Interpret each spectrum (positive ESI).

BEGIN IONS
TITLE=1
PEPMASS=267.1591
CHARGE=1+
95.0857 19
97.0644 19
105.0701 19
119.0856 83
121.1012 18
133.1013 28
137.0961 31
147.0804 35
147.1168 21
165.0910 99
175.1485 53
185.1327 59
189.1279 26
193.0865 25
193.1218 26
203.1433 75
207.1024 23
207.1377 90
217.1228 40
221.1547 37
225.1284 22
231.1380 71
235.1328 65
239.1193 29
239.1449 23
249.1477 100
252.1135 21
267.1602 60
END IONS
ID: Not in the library, but it fragments like Terrecyclic Acid (C=C1C(=O)CC2C3CCC(C(=O)O)C12CC3(C)C) offset by +18.0106 = +H2O. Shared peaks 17, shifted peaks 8. That gives C15H23O4+. The formula is firmer than the structure. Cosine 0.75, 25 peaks. Retention time: 11.9 min.
Annotated peaks: 95.0857 = C7H11+ loss of C8H12O4; 105.0701 = C8H9+ loss of C7H14O4; 119.0856 = C9H11+ loss of C6H12O4; 121.1012 = C9H13+ loss of C6H10O4; 133.1013 = C10H13+ loss of C5H10O4; 137.0961 = C9H13O+ loss of C6H10O3; 147.0804 = C10H11O+ loss of C5H12O3; 147.1168 = C11H15+ loss of C4H8O4; 165.0910 = C10H13O2+ loss of C5H10O2; 175.1485 = C13H19+ loss of C2H4O4; 185.1327 = C14H17+ loss of CH6O4; 189.1279 = C13H17O+ loss of C2H6O3; 193.0865 = C11H13O3+ loss of C4H10O; 193.1218 = C12H17O2+ loss of C3H6O2; 203.1433 = C14H19O+ loss of CH2O2 + H2O; 207.1377 = C13H19O2+ loss of C2H4O2; 231.1380 = C15H19O2+ loss of 2 H2O; 249.1477 = C15H21O3+ loss of H2O; 267.1602 = precursor

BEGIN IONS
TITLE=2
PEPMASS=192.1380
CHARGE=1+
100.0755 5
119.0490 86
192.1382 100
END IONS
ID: The ion is C12H18NO+. Likely class: Benzene and substituted derivatives. Confidence 1.00. Retention time: 12.1 min.
Annotated peaks: 100.0755 = C5H10NO+ loss of C7H8; 119.0490 = C8H7O+ loss of C4H11N; 192.1382 = precursor

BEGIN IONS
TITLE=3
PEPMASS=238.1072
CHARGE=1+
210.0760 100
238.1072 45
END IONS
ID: The ion is C12H16NO4+. Confidence 1.00. Retention time: 12.0 min.
Ranked candidates for C12H15NO4 [M+H]+: 5-O-ethyl 3-O-methyl 2,6-dimethylpyridine-3,5-dicarboxylate, CCOC(=O)c1cc(C(=O)OC)c(C)nc1C 0.21; something else 0.79
Annotated peaks: 210.0760 = C10H12NO4+ loss of C2H4; 238.1072 = precursor

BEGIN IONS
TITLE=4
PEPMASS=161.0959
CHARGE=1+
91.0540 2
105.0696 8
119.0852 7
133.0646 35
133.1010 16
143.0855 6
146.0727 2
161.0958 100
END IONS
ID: The ion is C11H13O+. Confidence 1.00. Retention time: 12.1 min.
Annotated peaks: 91.0540 = C7H7+ loss of C4H6O; 105.0696 = C8H9+ loss of C3H4O; 119.0852 = C9H11+ loss of C2H2O; 133.0646 = C9H9O+ loss of C2H4; 133.1010 = C10H13+ loss of CO; 143.0855 = C11H11+ loss of H2O; 161.0958 = precursor

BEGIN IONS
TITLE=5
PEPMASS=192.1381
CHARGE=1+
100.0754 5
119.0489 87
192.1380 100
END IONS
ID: The ion is C12H18NO+. Likely class: Benzene and substituted derivatives. Confidence 1.00. Retention time: 11.9 min.
Annotated peaks: 100.0754 = C5H10NO+ loss of C7H8; 119.0489 = C8H7O+ loss of C4H11N; 192.1380 = precursor

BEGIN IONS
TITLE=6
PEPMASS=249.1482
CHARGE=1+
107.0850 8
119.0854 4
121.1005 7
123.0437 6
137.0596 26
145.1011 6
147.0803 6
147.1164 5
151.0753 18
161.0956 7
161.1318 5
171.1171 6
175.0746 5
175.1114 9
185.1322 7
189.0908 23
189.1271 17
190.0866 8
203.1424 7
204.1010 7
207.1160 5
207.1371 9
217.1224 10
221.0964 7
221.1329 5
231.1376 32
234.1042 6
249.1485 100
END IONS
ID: The ion is C15H21O3+. Confidence 1.00. Retention time: 12.0 min.
Annotated peaks: 107.0850 = C8H11+ loss of C7H10O3; 119.0854 = C9H11+ loss of C6H10O3; 121.1005 = C9H13+ loss of C6H8O3; 123.0437 = C7H7O2+ loss of C8H14O; 137.0596 = C8H9O2+ loss of C7H12O; 145.1011 = C11H13+ loss of C4H8O3; 147.0803 = C10H11O+ loss of C5H10O2; 147.1164 = C11H15+ loss of C4H6O3; 151.0753 = C9H11O2+ loss of C6H10O; 161.0956 = C11H13O+ loss of C4H8O2; 161.1318 = C12H17+ loss of C3H4O3; 171.1171 = C13H15+ loss of C2H6O3; 175.0746 = C11H11O2+ loss of C4H10O; 175.1114 = C12H15O+ loss of C3H6O2; 185.1322 = C14H17+ loss of CH2O2 + H2O; 189.0908 = C12H13O2+ loss of C3H8O; 189.1271 = C13H17O+ loss of C2H4O2; 203.1424 = C14H19O+ loss of CH2O2; 207.1371 = C13H19O2+ loss of C2H2O; 217.1224 = C14H17O2+ loss of CH4O; 231.1376 = C15H19O2+ loss of H2O; 249.1485 = precursor

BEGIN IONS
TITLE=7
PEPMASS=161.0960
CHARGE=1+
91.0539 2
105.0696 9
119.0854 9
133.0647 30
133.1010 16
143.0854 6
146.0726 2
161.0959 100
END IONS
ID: The ion is C11H13O+. Confidence 1.00. Retention time: 12.0 min.
Annotated peaks: 91.0539 = C7H7+ loss of C4H6O; 105.0696 = C8H9+ loss of C3H4O; 119.0854 = C9H11+ loss of C2H2O; 133.0647 = C9H9O+ loss of C2H4; 133.1010 = C10H13+ loss of CO; 143.0854 = C11H11+ loss of H2O; 161.0959 = precursor

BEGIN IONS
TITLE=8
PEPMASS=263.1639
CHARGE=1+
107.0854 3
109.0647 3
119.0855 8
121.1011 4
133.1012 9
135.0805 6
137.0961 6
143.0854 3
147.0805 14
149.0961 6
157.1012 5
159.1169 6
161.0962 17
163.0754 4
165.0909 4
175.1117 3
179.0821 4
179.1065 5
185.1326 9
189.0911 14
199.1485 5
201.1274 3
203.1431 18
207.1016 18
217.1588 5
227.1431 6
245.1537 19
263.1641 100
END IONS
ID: The ion is C16H23O3+. Confidence 1.00. Retention time: 11.9 min.
Annotated peaks: 107.0854 = C8H11+ loss of C8H12O3; 109.0647 = C7H9O+ loss of C9H14O2; 119.0855 = C9H11+ loss of C7H12O3; 121.1011 = C9H13+ loss of C7H10O3; 133.1012 = C10H13+ loss of C6H10O3; 135.0805 = C9H11O+ loss of C7H12O2; 137.0961 = C9H13O+ loss of C7H10O2; 143.0854 = C11H11+ loss of C5H12O3; 147.0805 = C10H11O+ loss of C6H12O2; 149.0961 = C10H13O+ loss of C6H10O2; 157.1012 = C12H13+ loss of C4H10O3; 159.1169 = C12H15+ loss of C4H8O3; 161.0962 = C11H13O+ loss of C5H10O2; 163.0754 = C10H11O2+ loss of C6H12O; 165.0909 = C10H13O2+ loss of C6H10O; 175.1117 = C12H15O+ loss of C4H8O2; 179.1065 = C11H15O2+ loss of C5H8O; 185.1326 = C14H17+ loss of C2H6O3; 189.0911 = C12H13O2+ loss of C4H10O; 199.1485 = C15H19+ loss of CH2O2 + H2O; 201.1274 = C14H17O+ loss of C2H6O2; 203.1431 = C14H19O+ loss of C2H4O2; 207.1016 = C12H15O3+ loss of C4H8; 217.1588 = C15H21O+ loss of CH2O2; 227.1431 = C16H19O+ loss of 2 H2O; 245.1537 = C16H21O2+ loss of H2O; 263.1641 = precursor

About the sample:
Source given for the study: environmental samples
Mass spectrometer: Q Exactive
Preparation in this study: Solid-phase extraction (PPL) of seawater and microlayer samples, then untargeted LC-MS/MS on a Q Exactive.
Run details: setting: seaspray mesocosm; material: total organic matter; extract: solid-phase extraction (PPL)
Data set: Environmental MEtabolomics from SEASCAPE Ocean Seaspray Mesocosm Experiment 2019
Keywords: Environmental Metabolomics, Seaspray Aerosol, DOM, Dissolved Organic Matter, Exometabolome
